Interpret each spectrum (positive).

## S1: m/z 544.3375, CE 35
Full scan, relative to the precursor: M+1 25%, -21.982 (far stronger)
over 70%: [104.1066 [C5H14NO+]]
10 to 30%: [86.0961 [C5H12N+],146.9814 [C2H5NaO4P+],184.0729,485.2625 [C23H43NaO7P+ (loss of C3H9N)],544.3368 [C26H52NNaO7P+ precursor]]
up to 10%: [69.0696,89.0593,95.0853 [C7H11+],97.0643,101.0594,103.0387,109.1008 [C8H13+],124.9997,162.1120,313.0304,339.2884 [C21H39O3+],450.8627]
Interpretation: Tentative: LPC 18:1 (C26H52NO7P, [M+Na]+). Double-bond position and branching are not determined. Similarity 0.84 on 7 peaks. RT = 506 s

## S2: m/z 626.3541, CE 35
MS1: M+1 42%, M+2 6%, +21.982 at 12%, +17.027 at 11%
over 70%: [414.2998 [C26H40NO3+]]
30 to 70%: [339.2677 [C24H35O+]]
10 to 30%: [76.0390 [C2H6NO2+],215.1788 [C16H23+],321.2571 [C24H33+],432.3102 [C26H42NO4+]]
up to 10%: [95.0852 [C7H11+],107.0851 [C8H11+],109.1007 [C8H13+],119.0850,135.1163 [C10H15+],141.0178 [C6H5O4+],147.1165 [C11H15+],149.1320 [C11H17+],158.0807 [C7H12NO3+],159.1164 [C12H15+],161.1320 [C12H17+],175.1477 [C13H19+],201.1633 [C15H21+],203.1427,211.1473 [C16H19+],225.1640,227.1796,229.1585 [C16H21O+],229.1951 [C17H25+],243.2104,278.1742,450.3203 [C26H44NO5+]]
Interpretation: C32H52NO11+; most likely C32H51NO11 as [M+H]+. No structure assigned. Likely class: Steroids and steroid derivatives. RT = 497 s.
Possible structures for C32H51NO11 [M+H]+ (probability): Glycochenodeoxycholic acid 3-glucuronide, CC(CCC(=O)NCC(=O)O)C1CCC2C3C(O)CC4CC(OC5OC(C(=O)O)C(O)C(O)C5O)CCC4(C)C3CCC12C 0.17 | CC(CCC(=O)NCC(=O)O)C1CCC2C3CCC4CC(OC5OC(C(=O)O)C(O)C(O)C5O)CCC4(C)C3CC(O)C12C (in silico) 0.12 | none of these 0.71

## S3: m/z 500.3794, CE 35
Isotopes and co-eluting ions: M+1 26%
over 70%: [89.0594 [C4H9O2+]]
30 to 70%: [59.0489 [C3H7O+],145.1219 [C8H17O2+]]
10 to 30%: [83.0852 [C6H11+],101.0958 [C6H13O+],103.0750 [C5H11O2+],131.1063 [C7H15O2+],133.0855 [C6H13O3+],159.1375 [C9H19O2+],189.1481 [C10H21O3+],203.1637 [C11H23O3+]]
up to 10%: [69.0696 [C5H9+],73.0645,87.0438 [C4H7O2+],87.0802 [C5H11O+],101.0594 [C5H9O2+],103.0386 [C4H7O3+],117.0906,129.0906,147.1012 [C7H15O3+],177.1121,191.1274,205.1428,223.1537,265.2002,359.2573,483.3523 [C24H51O9+ (loss of NH3)],500.3781 [C24H54NO9+ precursor]]
Interpretation: C24H54NO9+; most likely C24H50O9 as [M+NH4]+. No structure assigned. Likely class: Organooxygen compounds. RT = 537 s

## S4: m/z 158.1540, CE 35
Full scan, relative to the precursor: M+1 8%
over 70%: [46.0286 [CH4NO+],57.0697 [C4H9+]]
30 to 70%: [41.0384 [C3H5+],102.0911 [C5H12NO+ (loss of C4H8)],158.1538 [C9H20NO+ precursor]]
10 to 30%: [75.9352]
up to 10%: [42.0337,44.0494,53.0132,55.9342,72.9369,74.0598,74.9373,76.9328,78.9968,93.9457,94.9433,97.0072,106.9916,116.1068,116.9617,117.9592]
Interpretation: C9H20NO+; most likely C9H19NO as [M+H]+. No structure assigned. RT = 524 s

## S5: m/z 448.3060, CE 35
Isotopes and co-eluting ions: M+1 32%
over 70%: [145.1008 [C11H13+],309.2575 [C23H33+]]
30 to 70%: [149.1321 [C11H17+],355.2628 [C24H35O2+ (loss of C2H7NO3)],448.3056 [C26H42NO5+ precursor]]
10 to 30%: [76.0390 [C2H6NO2+],81.0695 [C6H9+],95.0852 [C7H11+],105.0695 [C8H9+],107.0852 [C8H11+],109.1008 [C8H13+],119.0852 [C9H11+],121.1008 [C9H13+],133.1009 [C10H13+],147.1165 [C11H15+],159.1164 [C12H15+],161.1321 [C12H17+],199.1477 [C15H19+],201.1633 [C15H21+],213.1632 [C16H21+],215.1790 [C16H23+],227.1429 [C16H19O+],227.1790 [C17H23+],337.2517 [C24H33O+],373.2731 [C24H37O3+ (loss of C2H5NO2)],430.2949 [C26H40NO4+ (loss of H2O)]]
up to 10%: [97.0645 [C6H9O+],185.1322 [C14H17+]]
Interpretation: Ion formula C26H42NO5+; adduct and structure open. Likely class: Steroids and steroid derivatives. RT = 516 s

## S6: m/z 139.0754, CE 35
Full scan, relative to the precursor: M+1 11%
over 70%: [43.0177 [C2H3O+ (loss of C6H8O)]]
10 to 30%: [56.9645,139.0749 [C8H11O2+ precursor]]
up to 10%: [41.0384,56.9419,72.9368,79.0539,97.0644 [C6H9O+ (loss of C2H2O)]]
Interpretation: C8H11O2+; most likely C8H10O2 as [M+H]+. No structure assigned. RT = 490 s.
Possible structures for C8H10O2 [M+H]+ (probability): 3-Acetyl-2,5-dimethylfuran, CC(=O)c1cc(C)oc1C 0.36 | 2-Acetyl-3,5-dimethylfuran, CC(=O)c1oc(C)cc1C 0.04 | 1-(4-methylfuran-2-yl)propan-2-one, CC(=O)Cc1cc(C)co1 0.03 | none of these 0.57

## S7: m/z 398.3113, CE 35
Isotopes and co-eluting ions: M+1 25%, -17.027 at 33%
over 70%: [59.0489 [C3H7O+],89.0594 [C4H9O2+]]
30 to 70%: [57.0696 [C4H9+],159.1375 [C9H19O2+]]
10 to 30%: [55.0540 [C4H7+],83.0852 [C6H11+],87.0801 [C5H11O+],101.0957 [C6H13O+],103.0750 [C5H11O2+],131.1062 [C7H15O2+],145.1219 [C8H17O2+],147.1012 [C7H15O3+],203.1635 [C11H23O3+]]
up to 10%: [69.0696 [C5H9+],73.0645,86.0963,87.0437 [C4H7O2+],101.0593 [C5H9O2+],115.1115 [C7H15O+],115.9636,133.0853 [C6H13O3+],161.1166,175.1323,189.1482 [C10H21O3+],205.1434,217.1793,223.1528 [C10H23O5+],381.2837 [C19H41O7+ (loss of NH3)]]
Interpretation: C19H44NO7+; most likely C19H40O7 as [M+NH4]+. No structure assigned. Likely class: Organooxygen compounds. RT = 523 s.
Possible structures for C19H40O7 [M+NH4]+ (probability): CCCCOCCOCCOCCOCCOCCOCCOCCC 0.11 | none of these 0.89

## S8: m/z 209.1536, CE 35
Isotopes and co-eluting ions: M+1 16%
over 70%: [57.0697 [C4H9+],209.1534 [C13H21O2+ precursor]]
10 to 30%: [41.0384 [C3H5+],43.0177 [C2H3O+],55.0540 [C4H7+],68.9969 [C3HO2+],69.0696 [C5H9+],81.0696 [C6H9+],83.0489 [C5H7O+],84.9594,93.0696 [C7H9+],107.0852 [C8H11+],117.9592,151.0751 [C9H11O2+ (loss of C4H10)],193.1220 [C12H17O2+ (loss of CH4)]]
up to 10%: [67.0540 [C5H7+],79.0540 [C6H7+],83.0853 [C6H11+],91.0539 [C7H7+],95.0852 [C7H11+],97.0644 [C6H9O+],105.0696 [C8H9+],109.0645 [C7H9O+],111.0801 [C7H11O+ (loss of C6H10O)],125.0958 [C8H13O+ (loss of C5H8O)],135.0801 [C9H11O+ (loss of C4H10O)],153.0908 [C9H13O2+ (loss of C4H8)],179.1066 [C11H15O2+ (loss of C2H6)]]
Interpretation: Ion formula C13H21O2+; adduct and structure open. RT = 538 s

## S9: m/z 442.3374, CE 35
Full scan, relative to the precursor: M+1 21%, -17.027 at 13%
over 70%: [59.0489 [C3H7O+],89.0594 [C4H9O2+]]
30 to 70%: [145.1219 [C8H17O2+]]
10 to 30%: [57.0696 [C4H9+],101.0957 [C6H13O+],103.0750 [C5H11O2+],133.0855 [C6H13O3+],147.1011 [C7H15O3+],159.1375 [C9H19O2+],203.1635 [C11H23O3+]]
up to 10%: [57.0333,69.0696 [C5H9+],73.0281,73.0644,81.0696,83.0852 [C6H11+],87.0437 [C4H7O2+],87.0801 [C5H11O+],101.0593 [C5H9O2+],117.0907,131.1063 [C7H15O2+],175.1322,177.1118,189.1481 [C10H21O3+],191.1272 [C9H19O4+],205.1429 [C10H21O4+],249.1689,425.3098 [C21H45O8+ (loss of NH3)]]
Interpretation: C21H48NO8+; most likely C21H44O8 as [M+NH4]+. No structure assigned. Likely class: Organooxygen compounds. RT = 522 s.
Possible structures for C21H44O8 [M+NH4]+ (probability): CCCCOCCOCCOCCOCCOCCOCCOCCOCCC (in silico) 0.07 | CCCCOCCOCCOCCOCCOCCOCCOCCOC(C)C 0.05 | none of these 0.88

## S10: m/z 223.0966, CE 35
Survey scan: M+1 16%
over 70%: [181.0857 [C10H13O3+ (loss of C2H2O)]]
10 to 30%: [43.0177 [C2H3O+],43.0540 [C3H7+],71.0489 [C4H7O+],139.0387 [C7H7O3+ (loss of C5H8O)],163.0751 [C10H11O2+ (loss of C2H4O2)]]
up to 10%: [45.0333,55.0176,55.0540,57.0333 [C3H5O+],65.0383 [C5H5+],67.0540 [C5H7+],73.0281,79.0539 [C6H7+],81.0695,83.0489,91.0540 [C7H7+],93.0332,93.0696 [C7H9+],95.0488,95.0852 [C7H11+],107.0852 [C8H11+],113.0230,121.0281 [C7H5O2+],135.0437 [C8H7O2+ (loss of C4H8O2)],135.0801 [C9H11O+ (loss of C3H4O3)],152.0465,153.0543 [C8H9O3+ (loss of C4H6O)]]
Interpretation: Ion formula C12H15O4+; adduct and structure open. Likely class: Fatty Acyls. RT = 502 s

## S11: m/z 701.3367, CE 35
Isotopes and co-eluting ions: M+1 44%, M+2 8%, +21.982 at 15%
over 70%: [184.0732,701.3356 [C37H43F2N8O4+ precursor]]
30 to 70%: [127.0352,344.1452]
10 to 30%: [70.0398,148.0755,174.0912,199.0989,203.0925,209.0771,271.1552,278.1096 [C14H14F2N3O+],370.1607,546.2306,614.2929 [C35H38F2N5O3+ (loss of C2H5N3O)],683.3250 [C37H41F2N8O3+ (loss of H2O)]]
up to 10%: [86.0962 [C5H12N+],119.0728,124.9996,141.0144,146.0599,181.0822,186.0912,215.0925,283.1551,338.1608,405.2155,406.2233]
Interpretation: Formula only (level 4): C37H42F2N8O4, [M+H]+. RT = 524 s

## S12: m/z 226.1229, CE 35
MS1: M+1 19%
over 70%: [91.0539 [C7H7+]]
10 to 30%: [116.9715,117.9793]
up to 10%: [57.9345,58.9423,69.0695,70.0396,75.9450,98.9610,99.9688,100.9666,115.9638,126.9671,127.9750,139.9875,140.9952,143.9585,148.0752,161.9690,181.1010,226.1226 [C15H16NO+ precursor]]
Interpretation: Ion formula C15H16NO+; adduct and structure open. RT = 536 s

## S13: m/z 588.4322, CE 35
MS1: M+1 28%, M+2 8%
over 70%: [89.0594 [C4H9O2+]]
30 to 70%: [103.0750 [C5H11O2+],133.0855 [C6H13O3+],159.1375 [C9H19O2+]]
10 to 30%: [87.0438 [C4H7O2+],101.0594 [C5H9O2+],101.0957 [C6H13O+],131.1063 [C7H15O2+],145.1220 [C8H17O2+],147.1012 [C7H15O3+],191.1275 [C9H19O4+],203.1637 [C11H23O3+]]
up to 10%: [69.0696 [C5H9+],73.0281 [C3H5O2+],73.0645 [C4H9O+],83.0853 [C6H11+],87.0801 [C5H11O+],103.0387 [C4H7O3+],104.1067,115.1113,117.0906 [C6H13O2+],129.0907 [C7H13O2+],131.0699,161.1172,177.1117 [C8H17O4+],235.1539 [C11H23O5+],249.1691 [C12H25O5+],588.4297 [C28H62NO11+ precursor]]
Interpretation: C28H62NO11+; most likely C28H58O11 as [M+NH4]+. No structure assigned. Likely class: Organooxygen compounds. RT = 537 s.
Possible structures for C28H58O11 [M+NH4]+ (probability): CCC(C)COCCOCCOCCOCCOCCOCCOCCOCCOCCOCCOC(C)C 0.10 | CCCCOCCOCCOCCOCCOCCOCCOCCOCCOCCOCCOCCCC 0.05 | none of these 0.85

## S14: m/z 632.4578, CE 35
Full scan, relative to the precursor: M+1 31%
over 70%: [89.0594 [C4H9O2+]]
30 to 70%: [145.1219 [C8H17O2+]]
10 to 30%: [87.0438 [C4H7O2+],101.0957 [C6H13O+],103.0386 [C4H7O3+],103.0751 [C5H11O2+],131.1064 [C7H15O2+],133.0855 [C6H13O3+],189.1480 [C10H21O3+],203.1637 [C11H23O3+]]
up to 10%: [73.0282,73.0646 [C4H9O+],83.0851 [C6H11+],87.0801 [C5H11O+],101.0593 [C5H9O2+],117.0905 [C6H13O2+],129.0906,131.0697,147.1011 [C7H15O3+],159.1374 [C9H19O2+],161.1173,175.1330,177.1116 [C8H17O4+],191.1271,205.1427 [C10H21O4+],235.1534,251.1849,632.4543 [C30H66NO12+ precursor]]
Interpretation: C30H66NO12+; most likely C30H62O12 as [M+NH4]+. No structure assigned. Likely class: Organooxygen compounds. RT = 534 s

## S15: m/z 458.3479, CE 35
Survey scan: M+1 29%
over 70%: [85.0281 [C4H5O2+]]
10 to 30%: [60.0805 [C3H10N+],89.0593,458.3465 [C25H48NO6+ precursor]]
up to 10%: [57.0697,59.0489 [C3H7O+],67.0539,69.0696,71.0852,81.0695 [C6H9+],83.0852,87.0437,95.0852 [C7H11+],97.0644,97.1009,107.0852,109.1008 [C8H13+],121.1007,123.0800,133.0855,135.1163,144.1014 [C7H14NO2+],149.1324,251.2364 [C17H31O+],261.2210,279.2313,297.2412,315.2520 [C18H35O4+]]
Interpretation: acylcarnitine; CAR 18:1;O2; C25H47NO6; [M+H]+. RT = 513 s

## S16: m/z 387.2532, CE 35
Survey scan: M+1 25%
over 70%: [101.0594 [C5H9O2+],123.0800 [C8H11O+],125.0956 [C8H13O+],145.1008 [C11H13+],157.1007 [C12H13+],199.1475 [C15H19+],227.1427 [C16H19O+],245.1530 [C16H21O2+],369.2418 [C24H33O3+ (loss of H2O)],387.2523 [C24H35O4+ precursor]]
30 to 70%: [55.0540 [C4H7+],81.0695 [C6H9+],83.0489 [C5H7O+],93.0695 [C7H9+],95.0852 [C7H11+],97.0645 [C6H9O+],105.0695 [C8H9+],107.0851 [C8H11+],115.0862,119.0852 [C9H11+],121.0644 [C8H9O+],121.1007 [C9H13+],133.1008 [C10H13+],169.1007 [C13H13+],171.1165 [C13H15+],183.1162 [C14H15+],185.1322 [C14H17+],351.2312 [C24H31O2+ (loss of 2 H2O)]]
Interpretation: Ion formula C24H35O4+; adduct and structure open. Likely class: Steroids and steroid derivatives. RT = 522 s

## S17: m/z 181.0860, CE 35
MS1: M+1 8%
over 70%: [43.0177 [C2H3O+],43.0541 [C3H7+],65.0383 [C5H5+],71.0489 [C4H7O+],181.0857 [C10H13O3+ precursor]]
30 to 70%: [41.0384 [C3H5+],57.9346,67.0540 [C5H7+],79.0540 [C6H7+],91.0540 [C7H7+ (loss of C3H6O3)],116.9716,139.0387 [C7H7O3+ (loss of C3H6)]]
10 to 30%: [55.0540 [C4H7+],56.9646,57.0333 [C3H5O+],83.0489 [C5H7O+ (loss of C5H6O2)],93.0332 [C6H5O+ (loss of C4H8O2)],93.0696 [C7H9+ (loss of C3H4O3)],95.0489 [C6H7O+ (loss of C4H6O2)],95.0852 [C7H11+ (loss of C3H2O3)],98.9611,107.0853 [C8H11+ (loss of C2H2O3)],108.0566 [C7H8O+•],121.0281 [C7H5O2+ (loss of C3H8O)],135.0437 [C8H7O2+ (loss of C2H6O)],152.0466 [C8H8O3+•],153.0544 [C8H9O3+ (loss of C2H4)],163.0751 [C10H11O2+ (loss of H2O)]]
Interpretation: Ion formula C10H13O3+; adduct and structure open. Possibly formed in the source. RT = 502 s

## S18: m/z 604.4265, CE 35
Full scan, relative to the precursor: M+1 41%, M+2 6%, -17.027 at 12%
over 70%: [89.0594 [C4H9O2+]]
30 to 70%: [103.0750 [C5H11O2+],133.0855 [C6H13O3+],147.1012 [C7H15O3+]]
10 to 30%: [87.0437 [C4H7O2+],101.0594 [C5H9O2+],161.1167 [C8H17O3+],191.1273 [C9H19O4+],205.1430 [C10H21O4+]]
up to 10%: [73.0283 [C3H5O2+],86.0966,97.0642,104.1067,117.0544 [C5H9O3+],117.0905 [C6H13O2+],129.0906,145.0854 [C7H13O3+],161.1236,177.1117 [C8H17O4+],190.0124,249.1696 [C12H25O5+],263.1844 [C13H27O5+],307.2119,587.3978 [C28H59O12+ (loss of NH3)]]
Interpretation: C28H62NO12+; most likely C28H58O12 as [M+NH4]+. No structure assigned. Likely class: Organooxygen compounds. RT = 480 s

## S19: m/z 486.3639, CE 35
over 70%: [89.0594 [C4H9O2+]]
30 to 70%: [59.0489 [C3H7O+]]
10 to 30%: [101.0594 [C5H9O2+],101.0958 [C6H13O+],103.0750 [C5H11O2+],133.0855 [C6H13O3+],145.1219 [C8H17O2+],147.1012 [C7H15O3+]]
up to 10%: [69.0695,73.0281,73.0645,83.0852 [C6H11+],87.0437 [C4H7O2+],87.0802 [C5H11O+],117.0543,117.0907 [C6H13O2+],129.0907,131.1063 [C7H15O2+],159.1375 [C9H19O2+],161.1167,177.1118 [C8H17O4+],189.1481 [C10H21O3+],191.1274 [C9H19O4+],203.1638 [C11H23O3+],205.1430 [C10H21O4+],207.1587,235.1538,249.1694]
Interpretation: C23H52NO9+; most likely C23H48O9 as [M+NH4]+. No structure assigned. Likely class: Organooxygen compounds. RT = 521 s

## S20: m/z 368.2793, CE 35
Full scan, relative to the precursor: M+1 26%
over 70%: [85.0280 [C4H5O2+]]
10 to 30%: [60.0805 [C3H10N+],368.2787 [C21H38NO4+ precursor]]
up to 10%: [55.0540,57.0332,67.0539,69.0695,79.0538,81.0695 [C6H9+],83.0852,91.0537,93.0696,95.0851,97.0644,105.0695,107.0851,109.1008,119.0850,121.1007,123.1163,133.1007,144.1014,147.1165,189.1632 [C14H21+]]
Interpretation: Ion formula C21H38NO4+; adduct and structure open. Likely class: Fatty Acyls. RT = 511 s

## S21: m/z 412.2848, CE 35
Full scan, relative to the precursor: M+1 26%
over 70%: [76.0390 [C2H6NO2+],209.1320 [C16H17+],337.2522 [C24H33O+ (loss of C2H5NO2)],412.2841 [C26H38NO3+ precursor]]
30 to 70%: [81.0696 [C6H9+],93.0696 [C7H9+],95.0852 [C7H11+],105.0695 [C8H9+],107.0852 [C8H11+],109.1008 [C8H13+],119.0852 [C9H11+],131.0851 [C10H11+],133.1008 [C10H13+],145.1008 [C11H13+],157.1007 [C12H13+],158.0807 [C7H12NO3+],159.1163 [C12H15+],185.1321 [C14H17+],199.1476 [C15H19+],211.1476 [C16H19+],213.1632 [C16H21+],225.1634 [C17H21+],227.1427 [C16H19O+],227.1790 [C17H23+],319.2415 [C24H31+ (loss of C2H7NO3)]]
10 to 30%: [147.1164 [C11H15+],171.1164 [C13H15+],183.1165 [C14H15+]]
Interpretation: Level 3: related to the [M+H-2H2O]+ ion of Glycoursodeoxycholic acid, CC(CCC(=O)NCC(=O)O)C1CCC2C3C(O)CC4CC(O)CCC4(C)C3CCC12C, with -H2 (-2.0157 Da). That gives C26H38NO3+. The scaffold is a hypothesis. RT = 499 s

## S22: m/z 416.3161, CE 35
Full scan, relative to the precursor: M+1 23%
over 70%: [76.0390 [C2H6NO2+]]
30 to 70%: [81.0696 [C6H9+],95.0852 [C7H11+],107.0852 [C8H11+],109.1009 [C8H13+],121.1008 [C9H13+],135.1165 [C10H15+],416.3156 [C26H42NO3+ precursor]]
10 to 30%: [83.0852 [C6H11+],85.0645 [C5H9O+],93.0695 [C7H9+],119.0851 [C9H11+],123.1163 [C9H15+],133.1010 [C10H13+],145.1009 [C11H13+],147.1165 [C11H15+],149.1321 [C11H17+],158.0805 [C7H12NO3+],159.1165 [C12H15+],161.1321 [C12H17+],163.1477 [C12H19+],173.1320 [C13H17+],175.1479 [C13H19+],177.1269 [C12H17O+],187.1477 [C14H19+],213.1634 [C16H21+],323.2727 [C24H35+ (loss of C2H7NO3)],341.2839]
Interpretation: Ion formula C26H42NO3+; adduct and structure open. Likely class: Steroids and steroid derivatives. RT = 520 s

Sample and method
Source: Homo sapiens
MS platform: Thermo Orbitrap Fusion Lumos Tribrid
Clinical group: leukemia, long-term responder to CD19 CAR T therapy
Treatment: CD19 CAR T cell therapy
Method: reversed-phase positive
Material: bone marrow serum
Time: day 28 after CAR T infusion
Run details: outcome: Long-term responders
Project: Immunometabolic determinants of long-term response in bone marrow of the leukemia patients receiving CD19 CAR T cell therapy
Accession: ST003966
